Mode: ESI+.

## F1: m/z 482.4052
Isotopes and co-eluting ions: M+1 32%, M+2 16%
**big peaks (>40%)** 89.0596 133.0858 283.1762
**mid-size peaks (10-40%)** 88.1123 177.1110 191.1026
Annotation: The ion is C25H56NO7+. Class: Organooxygen compounds. Eluted at 876 s. CE 30.

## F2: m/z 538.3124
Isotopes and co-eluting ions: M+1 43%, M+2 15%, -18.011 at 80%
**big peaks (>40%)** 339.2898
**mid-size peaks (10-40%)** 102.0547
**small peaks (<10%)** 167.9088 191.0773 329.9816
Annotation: Not annotated. Eluted at 877 s. CE 30.

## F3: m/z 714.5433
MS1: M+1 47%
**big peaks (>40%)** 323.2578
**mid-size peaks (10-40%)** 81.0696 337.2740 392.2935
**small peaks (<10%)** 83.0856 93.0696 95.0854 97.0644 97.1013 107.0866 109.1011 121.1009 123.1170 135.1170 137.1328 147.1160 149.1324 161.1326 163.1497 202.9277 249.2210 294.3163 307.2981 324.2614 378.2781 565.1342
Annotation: C40H77NO7P+; most likely C40H76NO7P as [M+H]+. No structure assigned. Class: Glycerophospholipids. Eluted at 877 s. CE 30.
Peak assignments: 392.2935: C27H38NO+; 378.2781: C26H36NO+; 337.2740: C21H37O3+; 323.2578: C20H35O3+; 307.2981: C21H39O+; 109.1011: C8H13+; 95.0854: C7H11+; 83.0856: C6H11+; 81.0696: C6H9+

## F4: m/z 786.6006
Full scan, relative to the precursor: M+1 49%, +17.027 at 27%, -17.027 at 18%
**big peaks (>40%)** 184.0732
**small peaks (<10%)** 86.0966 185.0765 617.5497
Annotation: PC 36:2, C44H84NO8P, [M+H]+; phosphatidylcholine by its class-specific fragments. Eluted at 877 s. CE 30.
Peak assignments: 184.0732: C5H15NO4P+

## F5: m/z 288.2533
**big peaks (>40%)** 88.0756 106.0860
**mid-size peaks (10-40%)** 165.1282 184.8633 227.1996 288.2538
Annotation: [M+H]+ of C16H33NO3: Lauryl diethanolamide, CCCCCCCCCCCC(=O)N(CCO)CCO, or an isomer much like it. Class: Fatty Acyls. Eluted at 878 s. CE 30.
Peak assignments: 288.2538: precursor; 227.1996: C14H27O2+ (loss of C2H7NO); 106.0860: C4H12NO2+ (loss of C12H22O); 88.0756: C4H10NO+
Chance of each structure for C16H33NO3 [M+H]+: Lauryl diethanolamide, CCCCCCCCCCCC(=O)N(CCO)CCO: 16%; something else: 84%

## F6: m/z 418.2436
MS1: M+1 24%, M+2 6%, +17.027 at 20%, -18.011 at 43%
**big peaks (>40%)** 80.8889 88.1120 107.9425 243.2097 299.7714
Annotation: No confident match or formula. Eluted at 878 s. CE 30.

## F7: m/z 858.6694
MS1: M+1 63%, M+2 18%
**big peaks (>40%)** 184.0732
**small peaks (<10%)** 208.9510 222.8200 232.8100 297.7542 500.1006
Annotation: Not annotated. Eluted at 878 s. CE 30.

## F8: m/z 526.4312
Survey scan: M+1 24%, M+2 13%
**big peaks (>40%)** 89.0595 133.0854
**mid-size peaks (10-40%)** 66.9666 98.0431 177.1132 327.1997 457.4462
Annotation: C27H60NO8+; most likely C27H56O8 as [M+NH4]+. No structure assigned. Class: Organooxygen compounds. Eluted at 878 s. CE 30.
Chance of each structure for C27H56O8 [M+NH4]+: CCCCCCCCCCCCCOCCOCCOCCOCCOCCOCCOCCO: 19%; CCCCCCCCCCCC(C)OCCOCCOCCOCCOCCOCCOCCO (in silico): 10%; something else: 71%

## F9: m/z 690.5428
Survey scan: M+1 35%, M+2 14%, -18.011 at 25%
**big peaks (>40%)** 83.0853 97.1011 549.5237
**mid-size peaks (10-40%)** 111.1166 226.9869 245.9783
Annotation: The ion is C38H77NO7P+. Class: Glycerophospholipids. Eluted at 878 s. CE 30.
Peak assignments: 549.5237: C36H69O3+ (loss of C2H8NO4P); 111.1166: C8H15+; 97.1011: C7H13+; 83.0853: C6H11+

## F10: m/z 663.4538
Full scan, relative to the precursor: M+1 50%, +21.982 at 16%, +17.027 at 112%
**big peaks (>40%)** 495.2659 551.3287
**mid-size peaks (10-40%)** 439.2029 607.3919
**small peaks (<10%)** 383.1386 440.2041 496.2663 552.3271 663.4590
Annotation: Neutral formula C42H63O4P ([M+H]+); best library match Tris(2,4-di-tert-butylphenyl)phosphate, SMILES CC(C)(C)c1ccc(OP(=O)(Oc2ccc(C(C)(C)C)cc2C(C)(C)C)Oc2ccc(C(C)(C)C)cc2C(C)(C)C)c(C(C)(C)C)c1. (Organic phosphoric acids and derivatives). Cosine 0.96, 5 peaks. Eluted at 879 s. CE 30.
Peak assignments: 663.4590: precursor; 551.3287: C34H48O4P+ (loss of C8H16); 495.2659: C30H40O4P+ (loss of C12H24); 439.2029: C26H32O4P+

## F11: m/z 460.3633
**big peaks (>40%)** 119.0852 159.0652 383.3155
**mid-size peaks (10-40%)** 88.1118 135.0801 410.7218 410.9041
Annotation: The ion is C25H50NO6+. Class: Glycerolipids. Eluted at 879 s. CE 30.
Peak assignments: 383.3155: C23H43O4+ (loss of C2H7NO2); 159.0652: C7H11O4+; 135.0801: C9H11O+; 119.0852: C9H11+

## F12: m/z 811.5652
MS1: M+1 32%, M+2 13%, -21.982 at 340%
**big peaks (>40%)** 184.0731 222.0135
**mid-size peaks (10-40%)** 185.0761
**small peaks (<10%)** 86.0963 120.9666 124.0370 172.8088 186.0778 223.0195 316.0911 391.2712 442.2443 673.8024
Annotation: Unassigned. Eluted at 879 s. CE 30.

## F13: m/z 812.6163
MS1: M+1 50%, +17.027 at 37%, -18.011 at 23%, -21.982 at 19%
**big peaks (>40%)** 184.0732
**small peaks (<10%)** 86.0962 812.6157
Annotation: Fragments are those of a phosphatidylcholine. Mass fits PC 38:3, C46H86NO8P, as [M+H]+. Sum composition; the individual chains are not resolved. Eluted at 880 s. CE 30.
Peak assignments: 812.6157: precursor; 184.0732: C5H15NO4P+

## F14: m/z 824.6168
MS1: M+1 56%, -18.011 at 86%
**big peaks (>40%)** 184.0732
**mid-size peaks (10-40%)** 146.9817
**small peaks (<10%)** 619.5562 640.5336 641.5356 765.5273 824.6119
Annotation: C47H87NO8P+; most likely C47H86NO8P as [M+H]+. No structure assigned. Class: Glycerophospholipids. Eluted at 881 s. CE 30.
Peak assignments: 824.6119: precursor; 184.0732: C5H15NO4P+

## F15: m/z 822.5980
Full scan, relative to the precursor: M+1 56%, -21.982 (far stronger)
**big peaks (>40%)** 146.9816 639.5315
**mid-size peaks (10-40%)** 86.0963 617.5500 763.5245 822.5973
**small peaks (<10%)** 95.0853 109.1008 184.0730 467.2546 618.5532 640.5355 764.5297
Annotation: Tentative composition C45H86NNaO8P+. Eluted at 881 s. CE 30.
Peak assignments: 822.5973: precursor; 763.5245: C42H77NaO8P+ (loss of C3H9N); 617.5500: C40H73O4+; 146.9816: C2H5NaO4P+; 86.0963: C5H12N+

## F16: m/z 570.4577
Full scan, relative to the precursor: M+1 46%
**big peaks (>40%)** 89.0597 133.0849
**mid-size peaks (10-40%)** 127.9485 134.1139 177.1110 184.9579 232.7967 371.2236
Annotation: C29H64NO9+; most likely C29H60O9 as [M+NH4]+. No structure assigned. Class: Organooxygen compounds. Eluted at 881 s. CE 30.
Peak assignments: 177.1110: C8H17O4+; 133.0849: C6H13O3+; 89.0597: C4H9O2+
Chance of each structure for C29H60O9 [M+NH4]+: CCCCCCCCCCCC(C)OCCOCCOCCOCCOCCOCCOCCOCCO: 26%; CCCCCCCCCCCCCOCCOCCOCCOCCOCCOCCOCCOCCO: 14%; CCCCCCCCCCC(CC)OCCOCCOCCOCCOCCOCCOCCOCCO (in silico): 4%; CCCCCCC(CCCCCC)OCCOCCOCCOCCOCCOCCOCCOCCO (in silico): 3%; something else: 53%

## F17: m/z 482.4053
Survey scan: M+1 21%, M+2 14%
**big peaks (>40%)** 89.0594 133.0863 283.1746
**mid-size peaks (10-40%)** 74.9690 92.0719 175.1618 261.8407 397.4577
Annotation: C25H56NO7+; most likely C25H52O7 as [M+NH4]+. No structure assigned. Class: Organooxygen compounds. Eluted at 882 s. CE 30.
Peak assignments: 283.1746: C12H27O7+ (loss of C13H29N)
Chance of each structure for C25H52O7 [M+NH4]+: CCCCCCCCCCCCCOCCOCCOCCOCCOCCOCCO: 30%; CCCCCCCCCCCC(C)OCCOCCOCCOCCOCCOCCO (in silico): 4%; CC(C)CCCCCCCCCCOCCOCCOCCOCCOCCOCCO: 3%; something else: 63%

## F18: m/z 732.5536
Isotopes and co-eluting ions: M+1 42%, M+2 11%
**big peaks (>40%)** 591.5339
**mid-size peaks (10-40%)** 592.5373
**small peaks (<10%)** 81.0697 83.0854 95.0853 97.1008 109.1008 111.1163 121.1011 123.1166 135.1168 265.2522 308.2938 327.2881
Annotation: Level 3: PE 35:1 | C40H78NO8P | [M+H]+. Sum composition; the individual chains are not resolved. Eluted at 883 s. CE 30.
Peak assignments: 591.5339: C38H71O4+ (loss of C2H8NO4P); 265.2522: C18H33O+; 123.1166: C9H15+; 109.1008: C8H13+; 97.1008: C7H13+; 95.0853: C7H11+; 83.0854: C6H11+; 81.0697: C6H9+

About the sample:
Source: Caenorhabditis elegans
Instrument: Thermo Orbitrap ID-X Tribrid
Medium: NGM plates with OP50, 51 mM NaCl
Method: positive mode lipidomics, C18
Material: whole worms (day 1 adults)
Genotype: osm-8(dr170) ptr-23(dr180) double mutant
Time: day 1 adult
Sample: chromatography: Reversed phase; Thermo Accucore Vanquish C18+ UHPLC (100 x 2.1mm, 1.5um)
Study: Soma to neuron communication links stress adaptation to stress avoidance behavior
